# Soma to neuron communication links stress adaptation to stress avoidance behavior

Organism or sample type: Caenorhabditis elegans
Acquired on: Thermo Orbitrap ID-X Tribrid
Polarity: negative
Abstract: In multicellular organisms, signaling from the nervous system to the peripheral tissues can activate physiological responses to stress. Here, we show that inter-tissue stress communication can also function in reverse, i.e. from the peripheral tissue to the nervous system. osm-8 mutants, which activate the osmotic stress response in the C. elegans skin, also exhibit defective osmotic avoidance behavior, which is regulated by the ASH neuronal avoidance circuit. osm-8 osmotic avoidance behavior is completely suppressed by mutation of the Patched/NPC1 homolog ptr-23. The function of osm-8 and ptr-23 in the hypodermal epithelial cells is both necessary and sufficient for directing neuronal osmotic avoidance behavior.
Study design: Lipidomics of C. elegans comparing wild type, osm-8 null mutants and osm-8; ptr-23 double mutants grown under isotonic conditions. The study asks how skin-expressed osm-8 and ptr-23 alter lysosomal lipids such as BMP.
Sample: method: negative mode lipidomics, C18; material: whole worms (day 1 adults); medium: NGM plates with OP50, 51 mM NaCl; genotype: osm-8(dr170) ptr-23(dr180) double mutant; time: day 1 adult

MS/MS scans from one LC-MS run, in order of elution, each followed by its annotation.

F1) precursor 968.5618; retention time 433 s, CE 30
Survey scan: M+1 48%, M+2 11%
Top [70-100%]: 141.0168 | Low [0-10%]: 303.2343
Unassigned.

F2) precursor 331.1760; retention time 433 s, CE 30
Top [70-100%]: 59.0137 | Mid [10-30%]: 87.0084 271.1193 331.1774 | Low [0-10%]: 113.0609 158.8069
Ion formula C16H27O7-; adduct and structure open. Confidence 0.98.
Fragment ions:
- 331.1774 precursor
- 271.1193 C13H19O6-
- 113.0609 C6H9O2-
- 87.0084 C3H3O3-
- 59.0137 C2H3O2-

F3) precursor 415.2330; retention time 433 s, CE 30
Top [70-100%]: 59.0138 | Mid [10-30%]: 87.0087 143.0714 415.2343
Ion formula C21H35O8-; adduct and structure open. Confidence 0.98.
Fragment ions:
- 415.2343 precursor
- 143.0714 C7H11O3-
- 87.0087 C3H3O3-
- 59.0138 C2H3O2-

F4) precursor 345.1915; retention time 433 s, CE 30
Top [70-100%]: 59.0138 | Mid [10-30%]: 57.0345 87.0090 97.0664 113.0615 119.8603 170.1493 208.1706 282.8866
Ion formula C17H29O7-; adduct and structure open. Confidence 0.97.
Fragment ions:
- 113.0615 C6H9O2-
- 97.0664 C6H9O-
- 87.0090 C3H3O3-
- 59.0138 C2H3O2-
- 57.0345 C3H5O-

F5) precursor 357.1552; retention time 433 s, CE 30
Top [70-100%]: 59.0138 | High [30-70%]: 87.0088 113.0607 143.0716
Ion formula C17H25O8-; adduct and structure open. Confidence 0.96.
Fragment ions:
- 143.0716 C7H11O3-
- 113.0607 C6H9O2-
- 87.0088 C3H3O3-
- 59.0138 C2H3O2-

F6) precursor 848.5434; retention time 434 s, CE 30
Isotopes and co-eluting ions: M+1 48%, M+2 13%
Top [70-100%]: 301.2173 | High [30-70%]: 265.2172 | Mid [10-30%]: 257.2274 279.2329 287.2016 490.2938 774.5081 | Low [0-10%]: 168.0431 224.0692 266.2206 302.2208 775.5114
phosphatidylcholine; PC 17:2_20:5; C45H76NO8P; [M+CH3COO]-. Double-bond positions are not determined.
Fragment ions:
- 774.5081 C44H73NO8P-
- 490.2938 C24H45NO7P-
- 301.2173 C20H29O2-
- 287.2016 C19H27O2-
- 279.2329 C18H31O2-
- 265.2172 C17H29O2-
- 257.2274 C19H29-
- 224.0692 C7H15NO5P-
- 168.0431 C4H11NO4P-

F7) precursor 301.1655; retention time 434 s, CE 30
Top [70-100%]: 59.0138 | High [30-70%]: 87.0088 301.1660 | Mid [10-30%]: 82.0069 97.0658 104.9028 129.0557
Ion formula C15H25O6-; adduct and structure open. Confidence 0.99.
Fragment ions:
- 301.1660 precursor
- 129.0557 C6H9O3-
- 97.0658 C6H9O-
- 87.0088 C3H3O3-
- 82.0069 C4H2O2-•
- 59.0138 C2H3O2-

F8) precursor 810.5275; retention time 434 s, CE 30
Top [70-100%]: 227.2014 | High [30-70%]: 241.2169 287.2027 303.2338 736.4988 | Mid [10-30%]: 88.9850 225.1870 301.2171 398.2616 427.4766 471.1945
Ion C44H77NO10P-, likely [M+CH3COO]- of C42H74NO8P; structure open. Likely class: Glycerophospholipids. Confidence 0.93.
Fragment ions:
- 303.2338 C20H31O2-
- 301.2171 C20H29O2-
- 241.2169 C15H29O2-
- 227.2014 C14H27O2-

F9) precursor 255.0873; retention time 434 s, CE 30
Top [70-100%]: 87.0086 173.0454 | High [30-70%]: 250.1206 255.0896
Ion formula C12H15O6-; adduct and structure open. Confidence 0.93.
Fragment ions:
- 255.0896 precursor
- 173.0454 C7H9O5-
- 87.0086 C3H3O3-

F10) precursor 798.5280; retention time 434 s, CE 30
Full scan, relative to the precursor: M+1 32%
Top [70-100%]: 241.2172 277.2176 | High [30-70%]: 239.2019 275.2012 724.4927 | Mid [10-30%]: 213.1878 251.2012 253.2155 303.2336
phosphatidylcholine; PC 33:4; C41H74NO8P; [M+CH3COO]-.
Fragment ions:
- 724.4927 C40H71NO8P-
- 303.2336 C20H31O2-
- 277.2176 C18H29O2-
- 275.2012 C18H27O2-
- 251.2012 C16H27O2-
- 241.2172 C15H29O2-
- 239.2019 C15H27O2-

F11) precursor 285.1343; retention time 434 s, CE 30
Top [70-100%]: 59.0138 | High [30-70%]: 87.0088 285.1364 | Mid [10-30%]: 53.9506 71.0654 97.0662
Ion formula C14H21O6-; adduct and structure open. Confidence 0.90.
Fragment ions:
- 285.1364 precursor
- 97.0662 C6H9O-
- 87.0088 C3H3O3-
- 59.0138 C2H3O2-

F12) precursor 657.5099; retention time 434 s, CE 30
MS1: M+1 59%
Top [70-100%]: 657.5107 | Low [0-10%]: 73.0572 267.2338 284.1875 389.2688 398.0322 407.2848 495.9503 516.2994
Not annotated.

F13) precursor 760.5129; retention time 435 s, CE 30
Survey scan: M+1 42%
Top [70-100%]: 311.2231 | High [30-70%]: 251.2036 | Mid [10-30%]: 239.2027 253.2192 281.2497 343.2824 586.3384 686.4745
[M+CH3COO]- of PC 15:1_15:1, C38H72NO8P (rule-based lipid annotation).
Fragment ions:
- 686.4745 C37H69NO8P-
- 311.2231 C18H31O4-

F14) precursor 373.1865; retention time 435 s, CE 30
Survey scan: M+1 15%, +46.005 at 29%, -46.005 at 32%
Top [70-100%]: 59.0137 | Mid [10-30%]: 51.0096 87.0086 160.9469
Ion formula C18H29O8-; adduct and structure open. Confidence 0.94.
Fragment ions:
- 87.0086 C3H3O3-
- 59.0137 C2H3O2-
- 51.0096 H3O3-

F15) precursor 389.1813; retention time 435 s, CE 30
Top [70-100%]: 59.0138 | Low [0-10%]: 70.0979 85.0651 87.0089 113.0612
Ion formula C18H29O9-; adduct and structure open. Confidence 0.98.
Fragment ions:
- 113.0612 C6H9O2-
- 87.0089 C3H3O3-
- 85.0651 C5H9O-
- 59.0138 C2H3O2-

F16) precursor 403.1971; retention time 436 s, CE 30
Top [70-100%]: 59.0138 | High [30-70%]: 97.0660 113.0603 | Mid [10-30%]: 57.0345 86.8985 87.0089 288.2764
Ion formula C19H31O9-; adduct and structure open. Confidence 0.99.
Fragment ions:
- 113.0603 C6H9O2-
- 97.0660 C6H9O-
- 87.0089 C3H3O3-
- 59.0138 C2H3O2-
- 57.0345 C3H5O-

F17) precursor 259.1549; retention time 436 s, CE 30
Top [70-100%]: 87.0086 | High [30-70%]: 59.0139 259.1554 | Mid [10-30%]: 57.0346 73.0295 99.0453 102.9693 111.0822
Ion formula C13H23O5-; adduct and structure open. Confidence 1.00.
Fragment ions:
- 259.1554 precursor
- 111.0822 C7H11O-
- 99.0453 C5H7O2-
- 87.0086 C3H3O3-
- 73.0295 C3H5O2-
- 59.0139 C2H3O2-
- 57.0346 C3H5O-

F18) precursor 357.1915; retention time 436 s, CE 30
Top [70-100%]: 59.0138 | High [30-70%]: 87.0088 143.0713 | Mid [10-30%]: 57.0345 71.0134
Ion formula C18H29O7-; adduct and structure open. Confidence 0.99.
Fragment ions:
- 143.0713 C7H11O3-
- 87.0088 C3H3O3-
- 71.0134 C3H3O2-
- 59.0138 C2H3O2-
- 57.0345 C3H5O-
